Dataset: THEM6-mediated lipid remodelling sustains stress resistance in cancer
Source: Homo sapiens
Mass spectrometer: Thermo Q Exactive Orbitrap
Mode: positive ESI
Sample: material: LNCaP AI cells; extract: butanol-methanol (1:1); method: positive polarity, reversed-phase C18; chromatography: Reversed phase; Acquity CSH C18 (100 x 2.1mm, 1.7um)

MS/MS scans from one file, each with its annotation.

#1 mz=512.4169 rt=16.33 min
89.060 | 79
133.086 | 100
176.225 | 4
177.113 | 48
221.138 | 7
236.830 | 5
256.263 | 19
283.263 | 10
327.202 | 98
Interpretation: C26H58NO8+; most likely C26H54O8 as [M+NH4]+. No structure assigned. Confidence 0.94.
Chance of each structure for C26H54O8 [M+NH4]+: Dodecylheptaglycol, CCCCCCCCCCCCOCCOCCOCCOCCOCCOCCOCCO (0.30) | CCCCCCCCCCC(C)OCCOCCOCCOCCOCCOCCOCCO (in silico) (0.05) | none of these (0.65)
Annotated peaks: m/z 89.060 C4H9O2+ | m/z 133.086 C6H13O3+ | m/z 177.113 C8H17O4+ | m/z 221.138 C10H21O5+ | m/z 256.263 C16H34NO+ | m/z 327.202 C14H31O8+

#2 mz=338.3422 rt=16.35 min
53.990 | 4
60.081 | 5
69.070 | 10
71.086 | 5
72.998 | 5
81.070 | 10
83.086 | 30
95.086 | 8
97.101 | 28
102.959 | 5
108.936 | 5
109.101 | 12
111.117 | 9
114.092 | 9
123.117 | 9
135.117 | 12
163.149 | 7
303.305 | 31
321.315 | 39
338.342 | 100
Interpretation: Lipid FA 22:1 amide (C22H43NO, [M+H]+); chains and positions are not fixed. Confidence 0.96.
Annotated peaks: m/z 60.081 C3H10N+ | m/z 69.070 C5H9+ | m/z 71.086 C5H11+ | m/z 81.070 C6H9+ | m/z 83.086 C6H11+ | m/z 95.086 C7H11+ | m/z 97.101 C7H13+ | m/z 109.101 C8H13+ | m/z 111.117 C8H15+ | m/z 114.092 C6H12NO+ | m/z 123.117 C9H15+ | m/z 135.117 C10H15+ | m/z 163.149 C12H19+ | m/z 303.305 C22H39+ | m/z 321.315 C22H41O+ | m/z 338.342 C22H44NO+ (precursor)

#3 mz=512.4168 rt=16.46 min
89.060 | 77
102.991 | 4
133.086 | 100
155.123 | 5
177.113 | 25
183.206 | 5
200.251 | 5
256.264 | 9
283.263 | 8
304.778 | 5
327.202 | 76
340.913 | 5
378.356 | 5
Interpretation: C26H58NO8+; most likely C26H54O8 as [M+NH4]+. No structure assigned. Class: Organooxygen compounds. Confidence 0.94.
Chance of each structure for C26H54O8 [M+NH4]+: Dodecylheptaglycol, CCCCCCCCCCCCOCCOCCOCCOCCOCCOCCOCCO (0.30) | CCCCCCCCCCC(C)OCCOCCOCCOCCOCCOCCOCCO (in silico) (0.05) | none of these (0.65)
Annotated peaks: m/z 89.060 C4H9O2+ | m/z 133.086 C6H13O3+ | m/z 177.113 C8H17O4+ | m/z 256.264 C16H34NO+ | m/z 327.202 C14H31O8+

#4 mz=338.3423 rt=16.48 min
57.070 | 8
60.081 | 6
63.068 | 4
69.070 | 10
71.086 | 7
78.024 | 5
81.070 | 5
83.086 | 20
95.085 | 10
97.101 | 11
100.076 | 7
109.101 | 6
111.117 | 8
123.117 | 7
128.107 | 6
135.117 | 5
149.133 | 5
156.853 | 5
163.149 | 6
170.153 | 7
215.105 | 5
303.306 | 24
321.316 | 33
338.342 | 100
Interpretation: Lipid FA 22:1 amide (C22H43NO, [M+H]+); chains and positions are not fixed. Confidence 0.96.
Annotated peaks: m/z 57.070 C4H9+ | m/z 60.081 C3H10N+ | m/z 69.070 C5H9+ | m/z 71.086 C5H11+ | m/z 81.070 C6H9+ | m/z 83.086 C6H11+ | m/z 95.085 C7H11+ | m/z 97.101 C7H13+ | m/z 100.076 C5H10NO+ | m/z 109.101 C8H13+ | m/z 111.117 C8H15+ | m/z 123.117 C9H15+ | m/z 128.107 C7H14NO+ | m/z 135.117 C10H15+ | m/z 149.133 C11H17+ | m/z 163.149 C12H19+ | m/z 321.316 C22H41O+ | m/z 338.342 C22H44NO+ (precursor)

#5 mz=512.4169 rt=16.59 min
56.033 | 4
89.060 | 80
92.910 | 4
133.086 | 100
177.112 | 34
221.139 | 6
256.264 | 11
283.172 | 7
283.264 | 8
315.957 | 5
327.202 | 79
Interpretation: C26H58NO8+; most likely C26H54O8 as [M+NH4]+. No structure assigned. Class: Organooxygen compounds. Confidence 0.95.
Chance of each structure for C26H54O8 [M+NH4]+: Dodecylheptaglycol, CCCCCCCCCCCCOCCOCCOCCOCCOCCOCCOCCO (0.30) | CCCCCCCCCCC(C)OCCOCCOCCOCCOCCOCCOCCO (in silico) (0.05) | none of these (0.65)
Annotated peaks: m/z 89.060 C4H9O2+ | m/z 133.086 C6H13O3+ | m/z 177.112 C8H17O4+ | m/z 221.139 C10H21O5+ | m/z 256.264 C16H34NO+ | m/z 327.202 C14H31O8+

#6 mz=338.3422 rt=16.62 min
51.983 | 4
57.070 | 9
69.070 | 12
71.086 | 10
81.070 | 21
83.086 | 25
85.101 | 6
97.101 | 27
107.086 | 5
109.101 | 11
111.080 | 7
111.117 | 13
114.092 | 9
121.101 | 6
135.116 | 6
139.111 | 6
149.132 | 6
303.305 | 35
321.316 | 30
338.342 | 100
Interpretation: Lipid FA 22:1 amide (C22H43NO, [M+H]+); chains and positions are not fixed. Confidence 0.97.
Annotated peaks: m/z 57.070 C4H9+ | m/z 69.070 C5H9+ | m/z 71.086 C5H11+ | m/z 81.070 C6H9+ | m/z 83.086 C6H11+ | m/z 85.101 C6H13+ | m/z 97.101 C7H13+ | m/z 107.086 C8H11+ | m/z 109.101 C8H13+ | m/z 111.080 C7H11O+ | m/z 111.117 C8H15+ | m/z 114.092 C6H12NO+ | m/z 121.101 C9H13+ | m/z 135.116 C10H15+ | m/z 139.111 C9H15O+ | m/z 149.132 C11H17+ | m/z 303.305 C22H39+ | m/z 321.316 C22H41O+ | m/z 338.342 C22H44NO+ (precursor)

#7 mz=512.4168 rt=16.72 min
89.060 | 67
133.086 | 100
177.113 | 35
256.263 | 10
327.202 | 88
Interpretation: C26H58NO8+; most likely C26H54O8 as [M+NH4]+. No structure assigned. Class: Organooxygen compounds. Confidence 0.95.
Chance of each structure for C26H54O8 [M+NH4]+: Dodecylheptaglycol, CCCCCCCCCCCCOCCOCCOCCOCCOCCOCCOCCO (0.30) | CCCCCCCCCCC(C)OCCOCCOCCOCCOCCOCCOCCO (in silico) (0.05) | none of these (0.65)
Annotated peaks: m/z 89.060 C4H9O2+ | m/z 133.086 C6H13O3+ | m/z 177.113 C8H17O4+ | m/z 256.263 C16H34NO+ | m/z 327.202 C14H31O8+

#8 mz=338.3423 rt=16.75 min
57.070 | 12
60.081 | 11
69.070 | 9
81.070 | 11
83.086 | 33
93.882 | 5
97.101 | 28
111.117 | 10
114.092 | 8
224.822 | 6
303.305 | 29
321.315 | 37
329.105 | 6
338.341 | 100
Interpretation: Lipid FA 22:1 amide (C22H43NO, [M+H]+); chains and positions are not fixed. Confidence 0.94.
Annotated peaks: m/z 57.070 C4H9+ | m/z 60.081 C3H10N+ | m/z 69.070 C5H9+ | m/z 81.070 C6H9+ | m/z 83.086 C6H11+ | m/z 97.101 C7H13+ | m/z 111.117 C8H15+ | m/z 114.092 C6H12NO+ | m/z 303.305 C22H39+ | m/z 321.315 C22H41O+ | m/z 338.341 C22H44NO+ (precursor)

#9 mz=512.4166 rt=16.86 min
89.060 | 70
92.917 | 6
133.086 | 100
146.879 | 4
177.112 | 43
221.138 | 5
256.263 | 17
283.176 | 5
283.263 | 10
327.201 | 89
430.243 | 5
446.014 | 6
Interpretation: C26H58NO8+; most likely C26H54O8 as [M+NH4]+. No structure assigned. Class: Organooxygen compounds. Confidence 0.94.
Chance of each structure for C26H54O8 [M+NH4]+: Dodecylheptaglycol, CCCCCCCCCCCCOCCOCCOCCOCCOCCOCCOCCO (0.30) | CCCCCCCCCCC(C)OCCOCCOCCOCCOCCOCCOCCO (in silico) (0.05) | none of these (0.65)
Annotated peaks: m/z 89.060 C4H9O2+ | m/z 133.086 C6H13O3+ | m/z 177.112 C8H17O4+ | m/z 221.138 C10H21O5+ | m/z 256.263 C16H34NO+ | m/z 283.176 C12H27O7+ | m/z 327.201 C14H31O8+

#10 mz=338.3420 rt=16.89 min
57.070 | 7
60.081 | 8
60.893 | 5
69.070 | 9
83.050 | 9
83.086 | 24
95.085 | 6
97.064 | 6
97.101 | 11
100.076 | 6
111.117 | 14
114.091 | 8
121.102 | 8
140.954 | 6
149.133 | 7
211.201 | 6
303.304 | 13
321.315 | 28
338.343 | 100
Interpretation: Level 3: C22H43NO | [M+H]+ | FA 22:1 amide or isomer. (fatty acid amide).
Annotated peaks: m/z 57.070 C4H9+ | m/z 69.070 C5H9+ | m/z 83.086 C6H11+ | m/z 95.085 C7H11+ | m/z 97.101 C7H13+ | m/z 100.076 C5H10NO+ | m/z 111.117 C8H15+ | m/z 114.091 C6H12NO+ | m/z 121.102 C9H13+ | m/z 149.133 C11H17+ | m/z 303.304 C22H39+ | m/z 321.315 C22H41O+ | m/z 338.343 C22H44NO+ (precursor)

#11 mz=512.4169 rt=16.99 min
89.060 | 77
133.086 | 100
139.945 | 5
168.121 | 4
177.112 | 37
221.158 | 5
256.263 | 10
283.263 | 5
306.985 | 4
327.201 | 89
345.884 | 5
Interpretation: C26H58NO8+; most likely C26H54O8 as [M+NH4]+. No structure assigned. Class: Organooxygen compounds. Confidence 0.95.
Chance of each structure for C26H54O8 [M+NH4]+: Dodecylheptaglycol, CCCCCCCCCCCCOCCOCCOCCOCCOCCOCCOCCO (0.30) | CCCCCCCCCCC(C)OCCOCCOCCOCCOCCOCCOCCO (in silico) (0.05) | none of these (0.65)
Annotated peaks: m/z 89.060 C4H9O2+ | m/z 133.086 C6H13O3+ | m/z 177.112 C8H17O4+ | m/z 256.263 C16H34NO+ | m/z 327.201 C14H31O8+

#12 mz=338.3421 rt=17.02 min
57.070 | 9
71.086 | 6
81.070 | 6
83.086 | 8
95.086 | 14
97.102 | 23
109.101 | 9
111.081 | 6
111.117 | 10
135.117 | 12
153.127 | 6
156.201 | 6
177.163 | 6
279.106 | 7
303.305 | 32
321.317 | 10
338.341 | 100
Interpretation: The ion is C22H44NO+. Confidence 1.00.
Annotated peaks: m/z 57.070 C4H9+ | m/z 71.086 C5H11+ | m/z 81.070 C6H9+ | m/z 83.086 C6H11+ | m/z 95.086 C7H11+ | m/z 97.102 C7H13+ | m/z 109.101 C8H13+ | m/z 111.081 C7H11O+ | m/z 111.117 C8H15+ | m/z 135.117 C10H15+ | m/z 153.127 C10H17O+ | m/z 177.163 C13H21+ | m/z 303.305 C22H39+ | m/z 321.317 C22H41O+ | m/z 338.341 C22H44NO+ (precursor)

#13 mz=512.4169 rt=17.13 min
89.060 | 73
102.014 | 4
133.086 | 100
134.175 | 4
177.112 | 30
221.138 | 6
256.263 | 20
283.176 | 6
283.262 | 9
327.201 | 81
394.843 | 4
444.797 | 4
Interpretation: C26H58NO8+; most likely C26H54O8 as [M+NH4]+. No structure assigned. Class: Organooxygen compounds. Confidence 0.94.
Chance of each structure for C26H54O8 [M+NH4]+: Dodecylheptaglycol, CCCCCCCCCCCCOCCOCCOCCOCCOCCOCCOCCO (0.30) | CCCCCCCCCCC(C)OCCOCCOCCOCCOCCOCCOCCO (in silico) (0.05) | none of these (0.65)
Annotated peaks: m/z 89.060 C4H9O2+ | m/z 133.086 C6H13O3+ | m/z 177.112 C8H17O4+ | m/z 256.263 C16H34NO+ | m/z 283.176 C12H27O7+ | m/z 327.201 C14H31O8+

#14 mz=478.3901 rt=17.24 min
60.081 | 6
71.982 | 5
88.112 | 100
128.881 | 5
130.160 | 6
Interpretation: The ion is C29H52NO4+. Confidence 0.92.
Annotated peaks: m/z 60.081 C3H10N+ | m/z 88.112 C5H14N+ | m/z 130.160 C8H20N+

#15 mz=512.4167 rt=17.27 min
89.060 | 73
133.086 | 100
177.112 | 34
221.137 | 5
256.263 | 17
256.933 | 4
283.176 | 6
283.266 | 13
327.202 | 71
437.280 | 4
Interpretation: C26H58NO8+; most likely C26H54O8 as [M+NH4]+. No structure assigned. Confidence 0.94.
Chance of each structure for C26H54O8 [M+NH4]+: Dodecylheptaglycol, CCCCCCCCCCCCOCCOCCOCCOCCOCCOCCOCCO (0.30) | CCCCCCCCCCC(C)OCCOCCOCCOCCOCCOCCOCCO (in silico) (0.05) | none of these (0.65)
Annotated peaks: m/z 89.060 C4H9O2+ | m/z 133.086 C6H13O3+ | m/z 177.112 C8H17O4+ | m/z 256.263 C16H34NO+ | m/z 283.176 C12H27O7+ | m/z 327.202 C14H31O8+

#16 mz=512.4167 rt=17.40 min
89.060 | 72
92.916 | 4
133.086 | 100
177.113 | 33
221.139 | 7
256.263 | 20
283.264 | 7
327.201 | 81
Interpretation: C26H58NO8+; most likely C26H54O8 as [M+NH4]+. No structure assigned. Class: Organooxygen compounds. Confidence 0.95.
Chance of each structure for C26H54O8 [M+NH4]+: Dodecylheptaglycol, CCCCCCCCCCCCOCCOCCOCCOCCOCCOCCOCCO (0.30) | CCCCCCCCCCC(C)OCCOCCOCCOCCOCCOCCOCCO (in silico) (0.05) | none of these (0.65)
Annotated peaks: m/z 89.060 C4H9O2+ | m/z 133.086 C6H13O3+ | m/z 177.113 C8H17O4+ | m/z 221.139 C10H21O5+ | m/z 256.263 C16H34NO+ | m/z 327.201 C14H31O8+

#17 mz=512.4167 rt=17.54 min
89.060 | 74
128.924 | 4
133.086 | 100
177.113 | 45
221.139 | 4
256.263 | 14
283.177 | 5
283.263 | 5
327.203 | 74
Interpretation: C26H58NO8+; most likely C26H54O8 as [M+NH4]+. No structure assigned. Class: Organooxygen compounds. Confidence 0.95.
Chance of each structure for C26H54O8 [M+NH4]+: Dodecylheptaglycol, CCCCCCCCCCCCOCCOCCOCCOCCOCCOCCOCCO (0.30) | CCCCCCCCCCC(C)OCCOCCOCCOCCOCCOCCOCCO (in silico) (0.05) | none of these (0.65)
Annotated peaks: m/z 89.060 C4H9O2+ | m/z 133.086 C6H13O3+ | m/z 177.113 C8H17O4+ | m/z 221.139 C10H21O5+ | m/z 256.263 C16H34NO+ | m/z 327.203 C14H31O8+

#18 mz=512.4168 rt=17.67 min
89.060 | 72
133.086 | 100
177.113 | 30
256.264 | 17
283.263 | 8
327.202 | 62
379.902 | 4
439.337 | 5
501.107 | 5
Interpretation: C26H58NO8+; most likely C26H54O8 as [M+NH4]+. No structure assigned. Class: Organooxygen compounds. Confidence 0.94.
Chance of each structure for C26H54O8 [M+NH4]+: Dodecylheptaglycol, CCCCCCCCCCCCOCCOCCOCCOCCOCCOCCOCCO (0.30) | CCCCCCCCCCC(C)OCCOCCOCCOCCOCCOCCOCCO (in silico) (0.05) | none of these (0.65)
Annotated peaks: m/z 89.060 C4H9O2+ | m/z 133.086 C6H13O3+ | m/z 177.113 C8H17O4+ | m/z 256.264 C16H34NO+ | m/z 327.202 C14H31O8+

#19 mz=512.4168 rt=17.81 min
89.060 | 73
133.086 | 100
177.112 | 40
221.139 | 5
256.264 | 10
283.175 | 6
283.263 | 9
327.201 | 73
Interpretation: C26H58NO8+; most likely C26H54O8 as [M+NH4]+. No structure assigned. Class: Organooxygen compounds. Confidence 0.95.
Chance of each structure for C26H54O8 [M+NH4]+: Dodecylheptaglycol, CCCCCCCCCCCCOCCOCCOCCOCCOCCOCCOCCO (0.30) | CCCCCCCCCCC(C)OCCOCCOCCOCCOCCOCCOCCO (in silico) (0.05) | none of these (0.65)
Annotated peaks: m/z 89.060 C4H9O2+ | m/z 133.086 C6H13O3+ | m/z 177.112 C8H17O4+ | m/z 221.139 C10H21O5+ | m/z 256.264 C16H34NO+ | m/z 283.175 C12H27O7+ | m/z 327.201 C14H31O8+

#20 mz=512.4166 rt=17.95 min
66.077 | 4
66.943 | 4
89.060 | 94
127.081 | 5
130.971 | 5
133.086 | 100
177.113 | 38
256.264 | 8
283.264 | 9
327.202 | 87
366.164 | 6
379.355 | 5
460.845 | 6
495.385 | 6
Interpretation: C26H58NO8+; most likely C26H54O8 as [M+NH4]+. No structure assigned. Confidence 0.94.
Chance of each structure for C26H54O8 [M+NH4]+: Dodecylheptaglycol, CCCCCCCCCCCCOCCOCCOCCOCCOCCOCCOCCO (0.30) | CCCCCCCCCCC(C)OCCOCCOCCOCCOCCOCCOCCO (in silico) (0.05) | none of these (0.65)
Annotated peaks: m/z 89.060 C4H9O2+ | m/z 133.086 C6H13O3+ | m/z 177.113 C8H17O4+ | m/z 256.264 C16H34NO+ | m/z 327.202 C14H31O8+

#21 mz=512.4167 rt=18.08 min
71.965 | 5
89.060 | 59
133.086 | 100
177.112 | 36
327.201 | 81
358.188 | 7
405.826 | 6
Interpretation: C26H58NO8+; most likely C26H54O8 as [M+NH4]+. No structure assigned. Class: Organooxygen compounds. Confidence 0.95.
Chance of each structure for C26H54O8 [M+NH4]+: Dodecylheptaglycol, CCCCCCCCCCCCOCCOCCOCCOCCOCCOCCOCCO (0.30) | CCCCCCCCCCC(C)OCCOCCOCCOCCOCCOCCOCCO (in silico) (0.05) | none of these (0.65)
Annotated peaks: m/z 89.060 C4H9O2+ | m/z 133.086 C6H13O3+ | m/z 177.112 C8H17O4+ | m/z 327.201 C14H31O8+
